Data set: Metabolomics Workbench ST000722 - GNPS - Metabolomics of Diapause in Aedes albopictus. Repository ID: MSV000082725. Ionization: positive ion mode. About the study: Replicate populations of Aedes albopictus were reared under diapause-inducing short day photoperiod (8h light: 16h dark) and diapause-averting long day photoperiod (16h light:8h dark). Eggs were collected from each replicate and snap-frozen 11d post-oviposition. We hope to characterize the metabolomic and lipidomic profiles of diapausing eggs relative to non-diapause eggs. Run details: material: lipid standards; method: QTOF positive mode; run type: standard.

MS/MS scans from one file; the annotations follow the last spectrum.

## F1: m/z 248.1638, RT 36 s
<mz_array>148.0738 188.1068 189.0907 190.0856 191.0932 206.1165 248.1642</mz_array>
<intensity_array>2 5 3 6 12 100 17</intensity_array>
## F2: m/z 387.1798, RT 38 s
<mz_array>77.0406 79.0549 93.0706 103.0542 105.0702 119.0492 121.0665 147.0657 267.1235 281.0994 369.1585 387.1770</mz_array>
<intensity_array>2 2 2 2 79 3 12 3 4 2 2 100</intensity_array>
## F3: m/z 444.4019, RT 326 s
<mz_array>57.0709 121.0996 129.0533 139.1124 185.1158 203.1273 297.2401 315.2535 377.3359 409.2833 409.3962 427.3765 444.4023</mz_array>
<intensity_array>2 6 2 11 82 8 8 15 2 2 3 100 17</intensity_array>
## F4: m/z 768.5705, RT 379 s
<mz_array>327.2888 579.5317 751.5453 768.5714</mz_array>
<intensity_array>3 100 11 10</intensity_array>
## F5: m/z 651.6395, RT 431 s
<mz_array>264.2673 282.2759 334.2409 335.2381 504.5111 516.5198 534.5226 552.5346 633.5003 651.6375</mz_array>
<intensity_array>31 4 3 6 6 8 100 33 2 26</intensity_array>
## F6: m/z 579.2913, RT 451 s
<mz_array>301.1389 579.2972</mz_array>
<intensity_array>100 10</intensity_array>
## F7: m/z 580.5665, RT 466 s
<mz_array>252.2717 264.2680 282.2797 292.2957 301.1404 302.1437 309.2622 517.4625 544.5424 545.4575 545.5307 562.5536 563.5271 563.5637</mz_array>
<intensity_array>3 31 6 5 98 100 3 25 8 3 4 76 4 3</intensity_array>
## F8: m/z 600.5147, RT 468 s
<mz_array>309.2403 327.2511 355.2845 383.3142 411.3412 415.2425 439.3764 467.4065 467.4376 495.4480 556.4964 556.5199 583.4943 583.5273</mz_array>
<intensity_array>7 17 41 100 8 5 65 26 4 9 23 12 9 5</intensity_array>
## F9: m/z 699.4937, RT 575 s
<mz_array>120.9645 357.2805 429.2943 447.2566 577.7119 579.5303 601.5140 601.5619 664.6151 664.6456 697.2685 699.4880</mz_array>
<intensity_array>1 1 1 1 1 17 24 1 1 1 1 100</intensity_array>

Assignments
F1 (248.1638): Likely formula C15H21NO2 ([M+H]+, ion C15H22NO2+).
Assigned peaks: 188.1068 C12H14NO+; 190.0856 C11H12NO2+; 191.0932 C11H13NO2+•; 206.1165 C12H16NO2+; 248.1642 precursor
F2 (387.1798): Likely formula C22H26O6 ([M+H]+, ion C22H27O6+).
Candidates for C22H26O6 [M+H]+, with the chance of each: Cc1ccc(C2OC3COC(c4ccc(C)cc4)OC3C(C(O)CO)O2)cc1: 0.51; Cc1ccc(C2OCC(C3OC(c4ccc(C)cc4)OC3C(O)CO)O2)cc1: 0.05; Cc1ccc(C2OCC(C(O)C(O)C3COC(c4ccc(C)cc4)O3)O2)cc1: 0.04; none of these: 0.40
Assigned peaks: 105.0702 C8H9+; 267.1235 C14H19O5+; 387.1770 precursor
F3 (444.4019): Likely formula C26H50O4 ([M+NH4]+, ion C26H54NO4+).
Candidates for C26H50O4 [M+NH4]+, with the chance of each: Dioctyl sebacate, CCCCCCCCOC(=O)CCCCCCCCC(=O)OCCCCCCCC: 0.30; bis (2ethylhexyl) sebacate, CCCCC(CC)COC(=O)CCCCCCCCC(=O)OCC(CC)CCCC: 0.09; bis(6-methylheptyl) decanedioate, CC(C)CCCCCOC(=O)CCCCCCCCC(=O)OCCCCCC(C)C: 0.07; none of these: 0.54
Assigned peaks: 185.1158 C10H17O3+; 203.1273 C10H19O4+; 315.2535 C18H35O4+; 427.3765 C26H51O4+; 444.4023 precursor
F4 (768.5705): Lipid: PG 34:0 (C40H79O10P, [M+NH4]+).
Assigned peaks: 579.5317 C37H71O4+; 751.5453 C40H80O10P+; 768.5714 precursor
F5 (651.6395): [M+NH4]+ of Cer 41:2;O2, C41H79NO3.
Assigned peaks: 264.2673 C18H34N+; 504.5111 C34H66NO+; 534.5226 C35H68NO2+; 552.5346 C35H70NO3+; 651.6375 precursor
F6 (579.2913): The ion is C32H44NaO8+.
Assigned peaks: 301.1389 C16H22NaO4+; 579.2972 precursor
F7 (580.5665): Cer 18:1;O2/19:0, C37H73NO3, [M+H]+; ceramide by its class-specific fragments. Double-bond positions are not determined.
Assigned peaks: 264.2680 C18H34N+; 282.2797 C18H36NO+; 544.5424 C37H70NO+; 562.5536 C37H72NO2+
F8 (600.5147): Best ion formula, uncertain: C35H70NO6+.
Assigned peaks: 309.2403 C19H33O3+; 327.2511 C19H35O4+; 355.2845 C21H39O4+; 383.3142 C23H43O4+; 439.3764 C27H51O4+; 467.4065 C29H55O4+; 583.4943 C35H67O6+
F9 (699.4937): Likely formula C37H73O8P ([M+Na]+, ion C37H73NaO8P+).
Assigned peaks: 429.2943 C20H46O7P+; 579.5303 C35H72NaO4+; 601.5140 C37H70NaO4+; 699.4880 precursor
